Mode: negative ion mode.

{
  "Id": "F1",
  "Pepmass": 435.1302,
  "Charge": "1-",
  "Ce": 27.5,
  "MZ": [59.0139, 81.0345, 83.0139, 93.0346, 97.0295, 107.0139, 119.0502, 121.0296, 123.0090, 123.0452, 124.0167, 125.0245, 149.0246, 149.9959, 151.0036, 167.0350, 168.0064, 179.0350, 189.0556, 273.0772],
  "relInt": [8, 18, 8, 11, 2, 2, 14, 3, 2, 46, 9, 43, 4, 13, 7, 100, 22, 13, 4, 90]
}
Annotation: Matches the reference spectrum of Phloridzin. Formula C21H24O10, ion [M-H]-, structure O=C(CCc1ccc(O)cc1)c1c(O)cc(O)cc1OC1OC(CO)C(O)C(O)C1O. Regioisomers cannot be ruled out by MS2.
Fragment ions: 81.0345 C5H5O- | 83.0139 C4H3O2- | 93.0346 C6H5O- | 119.0502 C8H7O- | 123.0452 C7H7O2- | 125.0245 C6H5O3- | 149.0246 C8H5O3- | 167.0350 C8H7O4- | 179.0350 C9H7O4- | 189.0556 C11H9O3- | 273.0772 C15H13O5-

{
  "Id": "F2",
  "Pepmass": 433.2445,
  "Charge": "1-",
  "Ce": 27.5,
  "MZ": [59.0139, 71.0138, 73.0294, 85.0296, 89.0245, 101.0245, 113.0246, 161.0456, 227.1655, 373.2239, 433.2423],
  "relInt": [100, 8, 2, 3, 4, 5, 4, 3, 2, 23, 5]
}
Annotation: The ion is C21H37O9-.
Fragment ions: 59.0139 C2H3O2- | 71.0138 C3H3O2- | 101.0245 C4H5O3- | 373.2239 C19H33O7- (C2H4O2 lost) | 433.2423 C21H37O9- (precursor)

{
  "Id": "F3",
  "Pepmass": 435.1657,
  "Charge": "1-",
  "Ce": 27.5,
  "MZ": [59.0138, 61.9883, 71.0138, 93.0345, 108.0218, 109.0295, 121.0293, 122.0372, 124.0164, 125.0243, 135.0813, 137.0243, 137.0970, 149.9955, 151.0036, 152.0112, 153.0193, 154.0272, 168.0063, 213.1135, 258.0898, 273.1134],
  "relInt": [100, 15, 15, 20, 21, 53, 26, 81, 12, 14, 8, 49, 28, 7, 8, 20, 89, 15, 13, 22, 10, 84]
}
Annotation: The ion is C22H27O9-.
Fragment ions: 59.0138 C2H3O2- | 71.0138 C3H3O2- | 93.0345 C6H5O- | 108.0218 C6H4O2-• | 109.0295 C6H5O2- | 121.0293 C7H5O2- | 122.0372 C7H6O2-• | 124.0164 C6H4O3-• | 125.0243 C6H5O3- | 135.0813 C9H11O- | 137.0243 C7H5O3- | 137.0970 C9H13O- | 152.0112 C7H4O4-• | 153.0193 C7H5O4- | 154.0272 C7H6O4-• | 168.0063 C7H4O5-• | 213.1135 C11H17O4- | 273.1134 C16H17O4-

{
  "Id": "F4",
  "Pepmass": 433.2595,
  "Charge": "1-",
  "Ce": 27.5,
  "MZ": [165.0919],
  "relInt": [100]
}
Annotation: The ion is C25H37O6-.
Fragment ions: 165.0919 C10H13O2-

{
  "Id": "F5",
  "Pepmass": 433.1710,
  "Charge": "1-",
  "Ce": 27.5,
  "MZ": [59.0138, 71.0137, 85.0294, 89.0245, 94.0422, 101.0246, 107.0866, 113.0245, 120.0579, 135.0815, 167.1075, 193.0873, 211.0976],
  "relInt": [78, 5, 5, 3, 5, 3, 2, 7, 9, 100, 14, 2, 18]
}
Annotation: The ion is C19H29O11-.
Fragment ions: 59.0138 C2H3O2- | 71.0137 C3H3O2- | 85.0294 C4H5O2- | 113.0245 C5H5O3- | 135.0815 C9H11O- | 167.1075 C10H15O2- | 211.0976 C11H15O4-

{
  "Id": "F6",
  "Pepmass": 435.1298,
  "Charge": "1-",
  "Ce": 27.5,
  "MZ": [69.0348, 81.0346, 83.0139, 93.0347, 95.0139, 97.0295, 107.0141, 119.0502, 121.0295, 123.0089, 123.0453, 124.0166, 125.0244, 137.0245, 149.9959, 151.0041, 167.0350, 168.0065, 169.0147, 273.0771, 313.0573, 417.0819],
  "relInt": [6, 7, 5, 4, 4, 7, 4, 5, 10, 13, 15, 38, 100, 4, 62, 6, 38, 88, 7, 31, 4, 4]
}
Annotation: C21H23O10-; most likely C21H24O10 as [M-H]-. No structure assigned.
Ranked candidates for C21H24O10 [M-H]-: Phloridzin, O=C(CCc1ccc(O)cc1)c1c(O)cc(O)cc1OC1OC(CO)C(O)C(O)C1O 0.17 | Phenethyl 6-galloylglucoside, O=C(OCC1OC(OCCc2ccccc2)C(O)C(O)C1O)c1cc(O)c(O)c(O)c1 0.07 | O=C(CCc1ccc(O)cc1)c1ccc(O)c(OC2OC(CO)C(O)C(O)C2O)c1O (in silico) 0.03 | something else 0.73
Fragment ions: 69.0348 C4H5O- | 81.0346 C5H5O- | 83.0139 C4H3O2- | 93.0347 C6H5O- | 97.0295 C5H5O2- | 119.0502 C8H7O- | 121.0295 C7H5O2- | 123.0453 C7H7O2- | 124.0166 C6H4O3-• | 125.0244 C6H5O3- | 167.0350 C8H7O4- | 168.0065 C7H4O5-• | 169.0147 C7H5O5- | 273.0771 C15H13O5-

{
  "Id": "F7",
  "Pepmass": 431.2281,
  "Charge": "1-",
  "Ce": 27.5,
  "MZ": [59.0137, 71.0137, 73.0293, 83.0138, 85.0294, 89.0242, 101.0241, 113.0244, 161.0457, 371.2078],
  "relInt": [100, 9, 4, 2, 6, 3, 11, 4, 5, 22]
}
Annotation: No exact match. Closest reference: 3,5,5-Trimethyl-4-[3-(beta-D-glucopyranosyloxy)butyl]-2-cyclohexene-1-one, CC1=CC(=O)CC(C)(C)C1CCC(C)OC1OC(CO)C(O)C(O)C1O ([M+HCOO]- 417.2130), shifted by +14.0157 (+CH2). Likely C20H34O7, observed as [M+HCOO]-. Likely change: one more CH2 (methylated form or homolog).
Fragment ions: 59.0137 C2H3O2- | 71.0137 C3H3O2- | 73.0293 C3H5O2- | 85.0294 C4H5O2- | 89.0242 C3H5O3- | 101.0241 C4H5O3- | 113.0244 C5H5O3- | 161.0457 C6H9O5- | 371.2078 C19H31O7- (C2H4O2 lost)

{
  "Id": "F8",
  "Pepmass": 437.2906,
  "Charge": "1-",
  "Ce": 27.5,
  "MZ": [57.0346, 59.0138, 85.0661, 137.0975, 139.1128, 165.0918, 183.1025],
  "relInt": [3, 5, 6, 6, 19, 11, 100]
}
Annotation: The ion is C25H41O6-.
Fragment ions: 59.0138 C2H3O2- | 85.0661 C5H9O- | 137.0975 C9H13O- | 139.1128 C9H15O- | 165.0918 C10H13O2- | 183.1025 C10H15O3-

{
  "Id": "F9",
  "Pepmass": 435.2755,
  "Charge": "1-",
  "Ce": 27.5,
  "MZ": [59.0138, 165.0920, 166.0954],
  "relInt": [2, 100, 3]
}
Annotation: The ion is C25H39O6-.
Fragment ions: 165.0920 C10H13O2-

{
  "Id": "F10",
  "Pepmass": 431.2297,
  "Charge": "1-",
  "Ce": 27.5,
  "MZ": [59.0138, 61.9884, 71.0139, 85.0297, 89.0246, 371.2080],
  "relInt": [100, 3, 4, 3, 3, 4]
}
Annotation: The ion is C21H35O9-.
Fragment ions: 59.0138 C2H3O2- | 371.2080 C19H31O7- (C2H4O2 lost)

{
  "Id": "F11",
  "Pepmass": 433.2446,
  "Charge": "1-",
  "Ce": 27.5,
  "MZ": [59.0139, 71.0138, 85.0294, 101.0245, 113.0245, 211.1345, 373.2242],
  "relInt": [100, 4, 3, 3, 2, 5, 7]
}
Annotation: The ion is C21H37O9-.
Fragment ions: 59.0139 C2H3O2- | 71.0138 C3H3O2- | 211.1345 C12H19O3- | 373.2242 C19H33O7- (C2H4O2 lost)

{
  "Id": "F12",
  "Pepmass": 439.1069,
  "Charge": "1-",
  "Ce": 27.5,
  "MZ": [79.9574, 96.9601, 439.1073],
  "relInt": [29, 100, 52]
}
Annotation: C20H23O9S-; most likely C20H24O9S as [M-H]-. No structure assigned.
Ranked candidates for C20H24O9S [M-H]-: COc1cc(CC2COC(c3ccc(O)c(OC)c3)C2COS(=O)(=O)O)ccc1O (in silico) 0.13 | COc1cc(C2c3cc(O)c(OC)cc3CC(CO)C2COS(=O)(=O)O)ccc1O 0.05 | something else 0.82
Fragment ions: 96.9601 HO4S- | 439.1073 C20H23O9S- (precursor)

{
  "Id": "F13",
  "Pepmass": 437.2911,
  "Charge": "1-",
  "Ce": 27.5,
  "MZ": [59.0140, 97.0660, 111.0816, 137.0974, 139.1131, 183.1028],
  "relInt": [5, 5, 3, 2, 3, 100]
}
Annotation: The ion is C25H41O6-.
Fragment ions: 59.0140 C2H3O2- | 97.0660 C6H9O- | 183.1028 C10H15O3-

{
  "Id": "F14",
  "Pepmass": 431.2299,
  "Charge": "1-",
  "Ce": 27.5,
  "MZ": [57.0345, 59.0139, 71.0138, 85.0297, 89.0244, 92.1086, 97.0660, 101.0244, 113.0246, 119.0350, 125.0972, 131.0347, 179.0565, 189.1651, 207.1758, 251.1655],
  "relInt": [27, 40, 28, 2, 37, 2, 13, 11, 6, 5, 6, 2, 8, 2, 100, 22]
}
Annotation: Level 4: C21H36O9 | [M-H]-.
Fragment ions: 57.0345 C3H5O- | 59.0139 C2H3O2- | 71.0138 C3H3O2- | 89.0244 C3H5O3- | 97.0660 C6H9O- | 101.0244 C4H5O3- | 113.0246 C5H5O3- | 119.0350 C4H7O4- | 125.0972 C8H13O- | 179.0565 C6H11O6- | 207.1758 C14H23O- | 251.1655 C15H23O3-

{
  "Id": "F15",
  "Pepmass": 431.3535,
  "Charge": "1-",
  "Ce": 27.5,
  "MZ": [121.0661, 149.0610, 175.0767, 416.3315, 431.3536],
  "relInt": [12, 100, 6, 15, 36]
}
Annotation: C28H47O3-; most likely C28H48O3 as [M-H]-. No structure assigned.
Ranked candidates for C28H48O3 [M-H]-: 13'-Hydroxy-gamma-tocopherol, Cc1c(O)cc2c(c1C)OC(C)(CCCC(C)CCCC(C)CCCC(C)CO)CC2 0.12 | Cc1cc(O)c(C)c2c1OC(C)(CCCC(C)CCCC(C)CCCC(C)CO)CC2 (in silico) 0.06 | something else 0.82
Fragment ions: 121.0661 C8H9O- | 149.0610 C9H9O2- | 175.0767 C11H11O2- | 416.3315 C27H44O3-• | 431.3536 C28H47O3- (precursor)

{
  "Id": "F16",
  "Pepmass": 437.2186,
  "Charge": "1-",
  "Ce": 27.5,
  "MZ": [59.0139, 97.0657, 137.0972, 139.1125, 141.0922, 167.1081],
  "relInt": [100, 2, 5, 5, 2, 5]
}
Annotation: Tentative composition C23H33O8-.
Fragment ions: 59.0139 C2H3O2- | 137.0972 C9H13O- | 139.1125 C9H15O- | 167.1081 C10H15O2-

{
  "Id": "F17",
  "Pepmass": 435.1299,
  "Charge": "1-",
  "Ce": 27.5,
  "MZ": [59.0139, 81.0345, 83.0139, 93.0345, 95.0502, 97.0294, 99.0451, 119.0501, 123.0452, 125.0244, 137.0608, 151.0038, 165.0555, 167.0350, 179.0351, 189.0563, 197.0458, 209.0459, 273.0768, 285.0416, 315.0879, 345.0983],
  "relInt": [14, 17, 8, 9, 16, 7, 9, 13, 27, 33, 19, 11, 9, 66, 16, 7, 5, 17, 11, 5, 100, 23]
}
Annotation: Putatively Nothofagin (C21H24O10, [M-H]-): O=C(CCc1ccc(O)cc1)c1c(O)cc(O)c(C2OC(CO)C(O)C(O)C2O)c1O Isomers are not excluded.
Fragment ions: 81.0345 C5H5O- | 83.0139 C4H3O2- | 93.0345 C6H5O- | 95.0502 C6H7O- | 97.0294 C5H5O2- | 99.0451 C5H7O2- | 119.0501 C8H7O- | 123.0452 C7H7O2- | 125.0244 C6H5O3- | 137.0608 C8H9O2- | 165.0555 C9H9O3- | 167.0350 C8H7O4- | 179.0351 C9H7O4- | 189.0563 C11H9O3- | 197.0458 C9H9O5- | 209.0459 C10H9O5- | 273.0768 C15H13O5- | 315.0879 C17H15O6- | 345.0983 C18H17O7- (C3H6O3 lost)

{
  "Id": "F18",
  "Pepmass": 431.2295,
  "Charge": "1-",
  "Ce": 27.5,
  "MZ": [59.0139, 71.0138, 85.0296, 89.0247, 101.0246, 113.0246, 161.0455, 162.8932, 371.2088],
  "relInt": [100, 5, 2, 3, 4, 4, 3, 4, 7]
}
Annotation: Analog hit: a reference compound | CC(=O)C=CC1C(C)CC(OC2OC(CO)C(O)C(O)C2O)CC1(C)C | [M+HCOO]- | delta +14.0157 | +CH2. That gives C20H34O7 ([M+HCOO]-). Most simply one more CH2 (methylated form or homolog), position undetermined.
Fragment ions: 59.0139 C2H3O2- | 71.0138 C3H3O2- | 85.0296 C4H5O2- | 89.0247 C3H5O3- | 101.0246 C4H5O3- | 113.0246 C5H5O3- | 161.0455 C6H9O5- | 371.2088 C19H31O7- (C2H4O2 lost)

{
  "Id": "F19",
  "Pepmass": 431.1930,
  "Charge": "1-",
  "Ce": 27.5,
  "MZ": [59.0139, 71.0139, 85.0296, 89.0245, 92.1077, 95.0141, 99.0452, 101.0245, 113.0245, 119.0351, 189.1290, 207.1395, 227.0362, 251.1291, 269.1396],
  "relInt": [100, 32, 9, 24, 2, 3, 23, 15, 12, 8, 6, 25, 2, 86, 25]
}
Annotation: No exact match. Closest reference: 12:4+3O fatty acyl hexoside, O=C(O)CC1CCC(=O)C1CC=CCCOC1OC(CO)C(O)C(O)C1O ([M-H]- 387.1661), shifted by +44.0262 (+C2H4O). So [M-H]- of C20H32O10. The scaffold is a hypothesis.
Fragment ions: 59.0139 C2H3O2- | 71.0139 C3H3O2- | 85.0296 C4H5O2- | 89.0245 C3H5O3- | 95.0141 C5H3O2- | 99.0452 C5H7O2- | 101.0245 C4H5O3- | 113.0245 C5H5O3- | 119.0351 C4H7O4- | 207.1395 C13H19O2- | 251.1291 C14H19O4-

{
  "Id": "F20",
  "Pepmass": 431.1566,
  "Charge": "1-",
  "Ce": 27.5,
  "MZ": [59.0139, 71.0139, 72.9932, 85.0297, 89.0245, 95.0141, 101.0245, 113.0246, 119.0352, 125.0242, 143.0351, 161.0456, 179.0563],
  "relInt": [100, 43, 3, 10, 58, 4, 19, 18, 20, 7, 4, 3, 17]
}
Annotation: Formula C19H28O11, ion [M-H]-. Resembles osmanthuside H (OCC1(O)COC(OCC2OC(OCCc3ccc(O)cc3)C(O)C(O)C2O)C1O) but not peak for peak; possibly an isomer.
Fragment ions: 59.0139 C2H3O2- | 71.0139 C3H3O2- | 85.0297 C4H5O2- | 89.0245 C3H5O3- | 95.0141 C5H3O2- | 101.0245 C4H5O3- | 113.0246 C5H5O3- | 119.0352 C4H7O4- | 125.0242 C6H5O3- | 143.0351 C6H7O4- | 161.0456 C6H9O5- | 179.0563 C6H11O6-

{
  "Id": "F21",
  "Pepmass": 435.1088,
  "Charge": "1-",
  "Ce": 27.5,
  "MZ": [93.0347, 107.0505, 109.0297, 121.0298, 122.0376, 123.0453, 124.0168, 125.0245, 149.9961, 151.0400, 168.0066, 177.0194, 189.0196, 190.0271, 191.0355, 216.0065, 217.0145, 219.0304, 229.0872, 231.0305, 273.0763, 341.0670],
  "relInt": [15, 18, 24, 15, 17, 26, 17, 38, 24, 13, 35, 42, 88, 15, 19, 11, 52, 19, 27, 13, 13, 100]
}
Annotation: C24H19O8-; most likely C24H20O8 as [M-H]-. No structure assigned.
Ranked candidates for C24H20O8 [M-H]-: O=C1CC(c2ccc(O)cc2)c2c(O)cc3c(c2O1)CC(O)C(c1ccc(O)c(O)c1)O3 (in silico) 0.09 | O=C1CC(c2ccc(O)cc2)c2c(cc(O)c3c2OC(c2ccc(O)c(O)c2)C(O)C3)O1 0.08 | something else 0.83
Fragment ions: 93.0347 C6H5O- | 107.0505 C7H7O- | 109.0297 C6H5O2- | 121.0298 C7H5O2- | 122.0376 C7H6O2-• | 123.0453 C7H7O2- | 124.0168 C6H4O3-• | 125.0245 C6H5O3- | 151.0400 C8H7O3- | 168.0066 C7H4O5-• | 177.0194 C9H5O4- | 190.0271 C10H6O4-• | 191.0355 C10H7O4- | 219.0304 C11H7O5- | 229.0872 C14H13O3- | 231.0305 C12H7O5- | 273.0763 C15H13O5- | 341.0670 C18H13O7- (C6H6O lost)

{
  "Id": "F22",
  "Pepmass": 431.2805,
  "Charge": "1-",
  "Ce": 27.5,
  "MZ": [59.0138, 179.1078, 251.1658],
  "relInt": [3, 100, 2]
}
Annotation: The ion is C26H39O5-.
Fragment ions: 179.1078 C11H15O2-

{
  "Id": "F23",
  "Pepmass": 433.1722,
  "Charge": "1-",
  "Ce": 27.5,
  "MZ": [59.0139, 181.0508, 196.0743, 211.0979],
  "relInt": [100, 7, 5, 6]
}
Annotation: The ion is C19H29O11-.
Ranked candidates for C17H26O9 [M+CH3COO]-: Dihydrosyringin, COc1cc(CCCO)cc(OC)c1OC1OC(CO)C(O)C(O)C1O 0.19 | something else 0.81
Fragment ions: 59.0139 C2H3O2- | 181.0508 C9H9O4- | 211.0979 C11H15O4-

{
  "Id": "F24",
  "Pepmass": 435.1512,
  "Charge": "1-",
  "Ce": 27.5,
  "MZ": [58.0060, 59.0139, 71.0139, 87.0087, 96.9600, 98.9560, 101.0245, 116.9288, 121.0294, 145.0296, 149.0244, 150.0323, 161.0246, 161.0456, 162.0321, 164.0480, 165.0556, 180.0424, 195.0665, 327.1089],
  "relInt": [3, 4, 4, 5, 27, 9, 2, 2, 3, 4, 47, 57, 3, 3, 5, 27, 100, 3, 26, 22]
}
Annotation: The ion is C18H27O12-. Class: Organooxygen compounds.
Fragment ions: 59.0139 C2H3O2- | 71.0139 C3H3O2- | 87.0087 C3H3O3- | 149.0244 C8H5O3- | 150.0323 C8H6O3-• | 164.0480 C9H8O3-• | 165.0556 C9H9O3- | 195.0665 C10H11O4- | 327.1089 C15H19O8-

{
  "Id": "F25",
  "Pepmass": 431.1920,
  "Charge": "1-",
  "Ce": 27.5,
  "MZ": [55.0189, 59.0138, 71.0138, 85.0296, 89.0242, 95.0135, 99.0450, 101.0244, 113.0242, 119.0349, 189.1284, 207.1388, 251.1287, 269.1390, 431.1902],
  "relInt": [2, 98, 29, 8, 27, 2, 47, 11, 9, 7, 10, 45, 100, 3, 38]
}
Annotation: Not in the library, but it fragments like 12:4+3O fatty acyl hexoside (O=C(O)CC1CCC(=O)C1CC=CCCOC1OC(CO)C(O)C(O)C1O) offset by +44.0262 = +C2H4O. So [M-H]- of C20H32O10. The scaffold is a hypothesis.
Fragment ions: 55.0189 C3H3O- | 59.0138 C2H3O2- | 71.0138 C3H3O2- | 85.0296 C4H5O2- | 89.0242 C3H5O3- | 95.0135 C5H3O2- | 99.0450 C5H7O2- | 101.0244 C4H5O3- | 113.0242 C5H5O3- | 119.0349 C4H7O4- | 207.1388 C13H19O2- | 251.1287 C14H19O4- | 431.1902 C20H31O10- (precursor)

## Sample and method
Organism listed for the study: Illicium henryi
Instrument: Q Exactive
Project: Reference metabolome of Illicium henryi, several tissues, redundant spectra removed
